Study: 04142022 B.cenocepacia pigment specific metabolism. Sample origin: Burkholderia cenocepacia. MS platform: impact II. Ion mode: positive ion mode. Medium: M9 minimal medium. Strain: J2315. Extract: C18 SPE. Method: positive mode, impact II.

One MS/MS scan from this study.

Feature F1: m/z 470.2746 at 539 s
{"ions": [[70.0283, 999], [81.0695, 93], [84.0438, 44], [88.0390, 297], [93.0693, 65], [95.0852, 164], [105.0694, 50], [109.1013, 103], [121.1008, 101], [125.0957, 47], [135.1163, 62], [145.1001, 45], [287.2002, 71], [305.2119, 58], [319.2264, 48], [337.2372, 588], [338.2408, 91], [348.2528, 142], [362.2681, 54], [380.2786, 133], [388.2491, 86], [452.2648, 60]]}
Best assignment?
The ion is C24H40NO8+. Estimated probability 0.96.
Fragment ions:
  70.0283 C3H4NO+
  81.0695 C6H9+
  84.0438 C4H6NO+
  88.0390 C3H6NO2+
  93.0693 C7H9+
  95.0852 C7H11+
  105.0694 C8H9+
  109.1013 C8H13+
  121.1008 C9H13+
  125.0957 C8H13O+
  135.1163 C10H15+
  145.1001 C11H13+
  287.2002 C19H27O2+
  319.2264 C20H31O3+
  337.2372 C20H33O4+
  348.2528 C21H34NO3+
  362.2681 C22H36NO3+
  380.2786 C22H38NO4+
  452.2648 C24H38NO7+
